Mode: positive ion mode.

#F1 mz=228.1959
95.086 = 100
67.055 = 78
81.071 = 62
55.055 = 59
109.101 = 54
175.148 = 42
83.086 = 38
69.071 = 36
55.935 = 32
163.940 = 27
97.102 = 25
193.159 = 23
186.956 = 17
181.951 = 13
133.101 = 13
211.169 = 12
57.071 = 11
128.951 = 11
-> Composition C13H26NO2+; not identified further. Observed at 7.3 min.
Peaks:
- m/z 211.169 C13H23O2+ (loss of NH3)
- m/z 193.159 C13H21O+ (loss of H2O + NH3)
- m/z 175.148 C13H19+ (loss of 2 H2O + NH3)
- m/z 133.101 C10H13+ (loss of C3H13NO2)
- m/z 109.101 C8H13+
- m/z 97.102 C7H13+
- m/z 95.086 C7H11+
- m/z 83.086 C6H11+
- m/z 81.071 C6H9+
- m/z 69.071 C5H9+
- m/z 67.055 C5H7+
- m/z 57.071 C4H9+
- m/z 55.055 C4H7+

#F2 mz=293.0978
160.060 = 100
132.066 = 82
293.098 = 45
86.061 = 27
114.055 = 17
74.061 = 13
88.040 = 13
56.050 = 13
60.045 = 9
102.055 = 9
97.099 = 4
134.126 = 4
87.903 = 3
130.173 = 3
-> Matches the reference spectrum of EDTA. Formula C10H16N2O8, ion [M+H]+, structure OC(=O)CN(CCN(CC(=O)O)CC(=O)O)CC(=O)O. Compound class: Carboxylic acids and derivatives. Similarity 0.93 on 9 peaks. Observed at 7.3 min.
Peaks:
- m/z 293.098 C10H17N2O8+ (precursor)
- m/z 160.060 C6H10NO4+ (piece *CCN(CC(=O)O)CC(=O)O)
- m/z 132.066 C5H10NO3+
- m/z 114.055 C5H8NO2+
- m/z 102.055 C4H8NO2+
- m/z 88.040 C3H6NO2+
- m/z 86.061 C4H8NO+
- m/z 74.061 C3H8NO+
- m/z 60.045 C2H6NO+
- m/z 56.050 C3H6N+

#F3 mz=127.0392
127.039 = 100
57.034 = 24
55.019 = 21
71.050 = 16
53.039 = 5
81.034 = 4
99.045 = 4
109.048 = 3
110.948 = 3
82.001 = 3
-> Composition C6H7O3+; not identified further. Likely class: Pyrans. Possibly formed in the source. Observed at 7.3 min.
Peaks:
- m/z 127.039 C6H7O3+ (precursor)
- m/z 99.045 C5H7O2+ (loss of CO)
- m/z 81.034 C5H5O+ (loss of CH2O2)
- m/z 71.050 C4H7O+ (loss of C2O2)
- m/z 57.034 C3H5O+ (loss of C3H2O2)
- m/z 55.019 C3H3O+ (loss of C3H4O2)
- m/z 53.039 C4H5+ (loss of C2H2O3)

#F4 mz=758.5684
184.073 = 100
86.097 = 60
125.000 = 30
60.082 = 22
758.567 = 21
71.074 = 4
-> PC 34:2, C42H80NO8P, [M+H]+; phosphatidylcholine by its class-specific fragments. Observed at 7.3 min.
Peaks:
- m/z 758.567 C42H81NO8P+ (precursor)
- m/z 184.073 C5H15NO4P+
- m/z 125.000 C2H6O4P+
- m/z 86.097 C5H12N+
- m/z 60.082 C3H10N+

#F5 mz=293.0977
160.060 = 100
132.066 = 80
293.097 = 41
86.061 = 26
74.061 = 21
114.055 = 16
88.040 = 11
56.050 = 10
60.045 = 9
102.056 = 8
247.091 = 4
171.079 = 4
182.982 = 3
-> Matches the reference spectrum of EDTA. Formula C10H16N2O8, ion [M+H]+, structure O=C(O)CN(CCN(CC(=O)O)CC(=O)O)CC(=O)O. Class: Organic acids and derivatives > Carboxylic acids and derivatives. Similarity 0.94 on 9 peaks. Observed at 7.4 min.
Peaks:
- m/z 293.097 C10H17N2O8+ (precursor)
- m/z 160.060 C6H10NO4+ (piece *CCN(CC(=O)O)CC(=O)O)
- m/z 132.066 C5H10NO3+
- m/z 114.055 C5H8NO2+
- m/z 102.056 C4H8NO2+
- m/z 88.040 C3H6NO2+
- m/z 86.061 C4H8NO+
- m/z 74.061 C3H8NO+
- m/z 60.045 C2H6NO+
- m/z 56.050 C3H6N+

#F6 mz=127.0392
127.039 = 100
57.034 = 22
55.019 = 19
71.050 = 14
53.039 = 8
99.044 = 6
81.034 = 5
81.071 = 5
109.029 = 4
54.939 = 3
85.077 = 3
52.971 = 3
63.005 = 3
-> Composition C6H7O3+; not identified further. Observed at 7.4 min.
Peaks:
- m/z 127.039 C6H7O3+ (precursor)
- m/z 109.029 C6H5O2+ (loss of H2O)
- m/z 99.044 C5H7O2+ (loss of CO)
- m/z 81.034 C5H5O+ (loss of CH2O2)
- m/z 71.050 C4H7O+ (loss of C2O2)
- m/z 57.034 C3H5O+ (loss of C3H2O2)
- m/z 55.019 C3H3O+ (loss of C3H4O2)
- m/z 53.039 C4H5+ (loss of C2H2O3)

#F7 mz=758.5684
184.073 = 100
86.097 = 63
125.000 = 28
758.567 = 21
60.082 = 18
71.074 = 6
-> Lipid: PC 34:2 (C42H80NO8P, [M+H]+). Observed at 7.4 min.
Peaks:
- m/z 758.567 C42H81NO8P+ (precursor)
- m/z 184.073 C5H15NO4P+
- m/z 125.000 C2H6O4P+
- m/z 86.097 C5H12N+
- m/z 60.082 C3H10N+

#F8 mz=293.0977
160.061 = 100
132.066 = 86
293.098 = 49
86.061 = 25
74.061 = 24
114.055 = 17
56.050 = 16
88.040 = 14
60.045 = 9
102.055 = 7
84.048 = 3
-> [M+H]+, C10H16N2O8, N(CCN(CC(=O)O)CC(=O)O)(CC(=O)O)CC(=O)O, EDTA [level 2] Regioisomers cannot be ruled out by MS2. Class: Organic acids and derivatives > Carboxylic acids and derivatives. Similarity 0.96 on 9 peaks. Observed at 7.5 min.
Peaks:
- m/z 293.098 C10H17N2O8+ (precursor)
- m/z 160.061 C6H10NO4+ (piece *CCN(CC(=O)O)CC(=O)O)
- m/z 132.066 C5H10NO3+
- m/z 114.055 C5H8NO2+
- m/z 102.055 C4H8NO2+
- m/z 88.040 C3H6NO2+
- m/z 86.061 C4H8NO+
- m/z 74.061 C3H8NO+
- m/z 60.045 C2H6NO+
- m/z 56.050 C3H6N+

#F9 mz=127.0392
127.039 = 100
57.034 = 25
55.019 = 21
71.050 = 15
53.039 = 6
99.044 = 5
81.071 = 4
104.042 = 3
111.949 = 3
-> Composition C6H7O3+; not identified further. Likely class: Pyrans. Observed at 7.5 min.
Peaks:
- m/z 127.039 C6H7O3+ (precursor)
- m/z 99.044 C5H7O2+ (loss of CO)
- m/z 71.050 C4H7O+ (loss of C2O2)
- m/z 57.034 C3H5O+ (loss of C3H2O2)
- m/z 55.019 C3H3O+ (loss of C3H4O2)
- m/z 53.039 C4H5+ (loss of C2H2O3)

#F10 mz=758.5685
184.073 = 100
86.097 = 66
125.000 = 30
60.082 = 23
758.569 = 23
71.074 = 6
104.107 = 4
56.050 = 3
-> Level 3: PC 34:2 | C42H80NO8P | [M+H]+. Observed at 7.5 min.
Peaks:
- m/z 758.569 C42H81NO8P+ (precursor)
- m/z 184.073 C5H15NO4P+
- m/z 125.000 C2H6O4P+
- m/z 86.097 C5H12N+
- m/z 60.082 C3H10N+

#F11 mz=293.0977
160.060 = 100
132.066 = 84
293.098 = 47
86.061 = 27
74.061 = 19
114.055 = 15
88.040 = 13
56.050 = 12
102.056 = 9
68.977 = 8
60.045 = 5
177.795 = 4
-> Level 2: EDTA | C10H16N2O8 | [M+H]+ | O=C(O)CN(CCN(CC(=O)O)CC(=O)O)CC(=O)O A positional isomer or stereoisomer could give the same spectrum. Belongs to Organic acids and derivatives / Carboxylic acids and derivatives. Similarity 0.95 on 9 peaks. Observed at 7.6 min.
Peaks:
- m/z 293.098 C10H17N2O8+ (precursor)
- m/z 160.060 C6H10NO4+ (piece *CCN(CC(=O)O)CC(=O)O)
- m/z 132.066 C5H10NO3+
- m/z 114.055 C5H8NO2+
- m/z 102.056 C4H8NO2+
- m/z 88.040 C3H6NO2+
- m/z 86.061 C4H8NO+
- m/z 74.061 C3H8NO+
- m/z 60.045 C2H6NO+
- m/z 56.050 C3H6N+

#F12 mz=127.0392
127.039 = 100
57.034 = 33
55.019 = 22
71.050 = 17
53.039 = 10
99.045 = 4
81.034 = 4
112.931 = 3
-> Composition C6H7O3+; not identified further. Likely class: Pyrans. Observed at 7.6 min.
Peaks:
- m/z 127.039 C6H7O3+ (precursor)
- m/z 99.045 C5H7O2+ (loss of CO)
- m/z 81.034 C5H5O+ (loss of CH2O2)
- m/z 71.050 C4H7O+ (loss of C2O2)
- m/z 57.034 C3H5O+ (loss of C3H2O2)
- m/z 55.019 C3H3O+ (loss of C3H4O2)
- m/z 53.039 C4H5+ (loss of C2H2O3)

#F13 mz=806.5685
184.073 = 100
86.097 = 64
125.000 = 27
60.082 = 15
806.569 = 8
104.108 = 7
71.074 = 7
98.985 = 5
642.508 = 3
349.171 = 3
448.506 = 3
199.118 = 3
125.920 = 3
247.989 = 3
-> Lipid: PC 38:6 (C46H80NO8P, [M+H]+). Observed at 7.6 min.
Peaks:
- m/z 806.569 C46H81NO8P+ (precursor)
- m/z 184.073 C5H15NO4P+
- m/z 125.000 C2H6O4P+
- m/z 104.108 C5H14NO+
- m/z 98.985 H4O4P+
- m/z 86.097 C5H12N+
- m/z 60.082 C3H10N+

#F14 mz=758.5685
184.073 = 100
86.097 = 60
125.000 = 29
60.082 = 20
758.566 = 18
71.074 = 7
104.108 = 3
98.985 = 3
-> [M+H]+ of PC 34:2, C42H80NO8P (rule-based lipid annotation). Only the total of carbons and double bonds is known. Observed at 7.6 min.
Peaks:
- m/z 758.566 C42H81NO8P+ (precursor)
- m/z 184.073 C5H15NO4P+
- m/z 125.000 C2H6O4P+
- m/z 86.097 C5H12N+
- m/z 60.082 C3H10N+

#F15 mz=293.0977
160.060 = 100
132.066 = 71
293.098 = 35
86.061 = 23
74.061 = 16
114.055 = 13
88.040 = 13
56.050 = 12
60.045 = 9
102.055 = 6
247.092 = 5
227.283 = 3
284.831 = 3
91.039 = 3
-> Neutral formula C10H16N2O8 ([M+H]+); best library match EDTA, SMILES O=C(O)CN(CCN(CC(=O)O)CC(=O)O)CC(=O)O. (Carboxylic acids and derivatives). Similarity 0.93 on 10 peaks. Observed at 7.7 min.
Peaks:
- m/z 293.098 C10H17N2O8+ (precursor)
- m/z 160.060 C6H10NO4+ (piece *CCN(CC(=O)O)CC(=O)O)
- m/z 132.066 C5H10NO3+
- m/z 114.055 C5H8NO2+
- m/z 102.055 C4H8NO2+
- m/z 88.040 C3H6NO2+
- m/z 86.061 C4H8NO+
- m/z 74.061 C3H8NO+
- m/z 60.045 C2H6NO+
- m/z 56.050 C3H6N+

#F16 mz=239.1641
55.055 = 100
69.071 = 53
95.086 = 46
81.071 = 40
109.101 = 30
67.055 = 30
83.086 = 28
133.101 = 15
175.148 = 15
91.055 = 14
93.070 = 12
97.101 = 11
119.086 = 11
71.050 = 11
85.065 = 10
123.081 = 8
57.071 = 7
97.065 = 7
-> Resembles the [M+H-H2O]+ spectrum of FA 13:1;O2 (m/z 227.1642); the precursor differs by +C. (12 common, 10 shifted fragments) That gives C14H23O3+. The scaffold is a hypothesis. Observed at 7.7 min.
Peaks:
- m/z 133.101 C10H13+
- m/z 123.081 C8H11O+
- m/z 119.086 C9H11+
- m/z 109.101 C8H13+
- m/z 97.101 C7H13+
- m/z 97.065 C6H9O+
- m/z 95.086 C7H11+
- m/z 93.070 C7H9+
- m/z 91.055 C7H7+
- m/z 85.065 C5H9O+
- m/z 83.086 C6H11+
- m/z 81.071 C6H9+
- m/z 71.050 C4H7O+
- m/z 69.071 C5H9+
- m/z 67.055 C5H7+
- m/z 57.071 C4H9+
- m/z 55.055 C4H7+

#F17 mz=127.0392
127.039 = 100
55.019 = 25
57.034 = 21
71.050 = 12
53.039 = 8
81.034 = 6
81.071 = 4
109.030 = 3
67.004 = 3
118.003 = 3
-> Composition C6H7O3+; not identified further. Likely class: Pyrans. Observed at 7.7 min.
Peaks:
- m/z 127.039 C6H7O3+ (precursor)
- m/z 109.030 C6H5O2+ (loss of H2O)
- m/z 81.034 C5H5O+ (loss of CH2O2)
- m/z 71.050 C4H7O+ (loss of C2O2)
- m/z 57.034 C3H5O+ (loss of C3H2O2)
- m/z 55.019 C3H3O+ (loss of C3H4O2)
- m/z 53.039 C4H5+ (loss of C2H2O3)

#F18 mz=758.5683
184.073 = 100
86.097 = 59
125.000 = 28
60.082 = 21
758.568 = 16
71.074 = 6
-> phosphatidylcholine; PC 34:2; C42H80NO8P; [M+H]+. Only the total of carbons and double bonds is known. Observed at 7.7 min.
Peaks:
- m/z 758.568 C42H81NO8P+ (precursor)
- m/z 184.073 C5H15NO4P+
- m/z 125.000 C2H6O4P+
- m/z 86.097 C5H12N+
- m/z 60.082 C3H10N+

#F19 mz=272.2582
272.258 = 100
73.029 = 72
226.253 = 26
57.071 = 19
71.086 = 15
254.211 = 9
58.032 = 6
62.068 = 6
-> Composition C16H34NO2+; not identified further. Observed at 7.8 min.
Peaks:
- m/z 272.258 C16H34NO2+ (precursor)
- m/z 226.253 C15H32N+ (loss of CH2O2)
- m/z 73.029 C3H5O2+
- m/z 71.086 C5H11+
- m/z 57.071 C4H9+

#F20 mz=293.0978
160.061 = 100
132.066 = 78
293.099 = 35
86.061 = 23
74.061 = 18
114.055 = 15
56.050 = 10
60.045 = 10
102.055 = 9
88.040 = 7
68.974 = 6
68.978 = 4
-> C10H16N2O8, seen as [M+H]+. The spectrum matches EDTA, OC(=O)CN(CCN(CC(=O)O)CC(=O)O)CC(=O)O (MSI level 2). (Organic acids and derivatives > Carboxylic acids and derivatives). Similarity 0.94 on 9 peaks. Observed at 7.8 min.
Peaks:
- m/z 293.099 C10H17N2O8+ (precursor)
- m/z 160.061 C6H10NO4+ (piece *CCN(CC(=O)O)CC(=O)O)
- m/z 132.066 C5H10NO3+
- m/z 114.055 C5H8NO2+
- m/z 102.055 C4H8NO2+
- m/z 88.040 C3H6NO2+
- m/z 86.061 C4H8NO+
- m/z 74.061 C3H8NO+
- m/z 60.045 C2H6NO+
- m/z 56.050 C3H6N+

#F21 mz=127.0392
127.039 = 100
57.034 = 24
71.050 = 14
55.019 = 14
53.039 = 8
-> Composition C6H7O3+; not identified further. Likely class: Pyrans. Observed at 7.8 min.
Peaks:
- m/z 127.039 C6H7O3+ (precursor)
- m/z 71.050 C4H7O+ (loss of C2O2)
- m/z 57.034 C3H5O+ (loss of C3H2O2)
- m/z 55.019 C3H3O+ (loss of C3H4O2)
- m/z 53.039 C4H5+ (loss of C2H2O3)

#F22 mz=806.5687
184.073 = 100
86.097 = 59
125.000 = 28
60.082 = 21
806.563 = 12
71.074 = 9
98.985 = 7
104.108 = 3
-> Fragments are those of a phosphatidylcholine. Mass fits PC 38:6, C46H80NO8P, as [M+H]+. Only the total of carbons and double bonds is known. Observed at 7.9 min.
Peaks:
- m/z 184.073 C5H15NO4P+
- m/z 125.000 C2H6O4P+
- m/z 98.985 H4O4P+
- m/z 86.097 C5H12N+
- m/z 60.082 C3H10N+

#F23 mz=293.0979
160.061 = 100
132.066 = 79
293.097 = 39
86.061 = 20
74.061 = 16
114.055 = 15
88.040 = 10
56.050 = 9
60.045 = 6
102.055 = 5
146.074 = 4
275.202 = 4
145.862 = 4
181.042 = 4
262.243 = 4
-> Putatively EDTA (C10H16N2O8, [M+H]+): O=C(O)CN(CCN(CC(=O)O)CC(=O)O)CC(=O)O. Class: Carboxylic acids and derivatives. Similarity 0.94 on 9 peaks. Observed at 7.9 min.
Peaks:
- m/z 293.097 C10H17N2O8+ (precursor)
- m/z 160.061 C6H10NO4+ (piece *CCN(CC(=O)O)CC(=O)O)
- m/z 132.066 C5H10NO3+
- m/z 114.055 C5H8NO2+
- m/z 102.055 C4H8NO2+
- m/z 88.040 C3H6NO2+
- m/z 86.061 C4H8NO+
- m/z 74.061 C3H8NO+
- m/z 60.045 C2H6NO+
- m/z 56.050 C3H6N+

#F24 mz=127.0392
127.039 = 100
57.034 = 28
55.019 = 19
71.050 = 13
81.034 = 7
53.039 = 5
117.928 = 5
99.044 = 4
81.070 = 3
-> Composition C6H7O3+; not identified further. Likely class: Pyrans. Observed at 7.9 min.
Peaks:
- m/z 127.039 C6H7O3+ (precursor)
- m/z 99.044 C5H7O2+ (loss of CO)
- m/z 81.034 C5H5O+ (loss of CH2O2)
- m/z 71.050 C4H7O+ (loss of C2O2)
- m/z 57.034 C3H5O+ (loss of C3H2O2)
- m/z 55.019 C3H3O+ (loss of C3H4O2)
- m/z 53.039 C4H5+ (loss of C2H2O3)

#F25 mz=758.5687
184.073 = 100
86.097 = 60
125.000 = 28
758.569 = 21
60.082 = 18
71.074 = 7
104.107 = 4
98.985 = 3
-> [M+H]+ of PC 34:2, C42H80NO8P (rule-based lipid annotation). Only the total of carbons and double bonds is known. Observed at 8.0 min.
Peaks:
- m/z 758.569 C42H81NO8P+ (precursor)
- m/z 184.073 C5H15NO4P+
- m/z 125.000 C2H6O4P+
- m/z 104.107 C5H14NO+
- m/z 86.097 C5H12N+
- m/z 60.082 C3H10N+

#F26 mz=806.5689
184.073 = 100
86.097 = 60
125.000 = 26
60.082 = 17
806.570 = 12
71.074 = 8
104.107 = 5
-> Fragments are those of a phosphatidylcholine. Mass fits PC 38:6, C46H80NO8P, as [M+H]+. Only the total of carbons and double bonds is known. Observed at 8.0 min.
Peaks:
- m/z 806.570 C46H81NO8P+ (precursor)
- m/z 184.073 C5H15NO4P+
- m/z 125.000 C2H6O4P+
- m/z 104.107 C5H14NO+
- m/z 86.097 C5H12N+
- m/z 60.082 C3H10N+

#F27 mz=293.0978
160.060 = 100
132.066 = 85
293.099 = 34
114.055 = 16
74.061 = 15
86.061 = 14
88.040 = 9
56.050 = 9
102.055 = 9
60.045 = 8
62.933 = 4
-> Putatively EDTA (C10H16N2O8, [M+H]+): O=C(O)CN(CCN(CC(=O)O)CC(=O)O)CC(=O)O Regioisomers cannot be ruled out by MS2. Class: Organic acids and derivatives / Carboxylic acids and derivatives. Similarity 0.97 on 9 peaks. Observed at 8.0 min.
Peaks:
- m/z 293.099 C10H17N2O8+ (precursor)
- m/z 160.060 C6H10NO4+ (piece *CCN(CC(=O)O)CC(=O)O)
- m/z 132.066 C5H10NO3+
- m/z 114.055 C5H8NO2+
- m/z 102.055 C4H8NO2+
- m/z 88.040 C3H6NO2+
- m/z 86.061 C4H8NO+
- m/z 74.061 C3H8NO+
- m/z 60.045 C2H6NO+
- m/z 56.050 C3H6N+

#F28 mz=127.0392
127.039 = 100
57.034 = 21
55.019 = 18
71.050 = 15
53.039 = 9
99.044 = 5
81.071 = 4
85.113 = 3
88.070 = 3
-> Composition C6H7O3+; not identified further. Likely class: Pyrans. Observed at 8.0 min.
Peaks:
- m/z 127.039 C6H7O3+ (precursor)
- m/z 99.044 C5H7O2+ (loss of CO)
- m/z 71.050 C4H7O+ (loss of C2O2)
- m/z 57.034 C3H5O+ (loss of C3H2O2)
- m/z 55.019 C3H3O+ (loss of C3H4O2)
- m/z 53.039 C4H5+ (loss of C2H2O3)

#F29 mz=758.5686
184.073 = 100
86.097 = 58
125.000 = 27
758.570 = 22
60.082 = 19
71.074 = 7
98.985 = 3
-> phosphatidylcholine; PC 34:2; C42H80NO8P; [M+H]+. Only the total of carbons and double bonds is known. Observed at 8.1 min.
Peaks:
- m/z 758.570 C42H81NO8P+ (precursor)
- m/z 184.073 C5H15NO4P+
- m/z 125.000 C2H6O4P+
- m/z 86.097 C5H12N+
- m/z 60.082 C3H10N+

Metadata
Source: Mus musculus
Mass spectrometer: Q Exactive
Preparation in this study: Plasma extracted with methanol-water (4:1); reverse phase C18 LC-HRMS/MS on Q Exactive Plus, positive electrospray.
Method: C18 positive, Q Exactive Plus
Strain: C57Bl/6j
Material: blood plasma
Extract: methanol-water (4:1)
Treatment: prebiotic
Health: healthy
Study: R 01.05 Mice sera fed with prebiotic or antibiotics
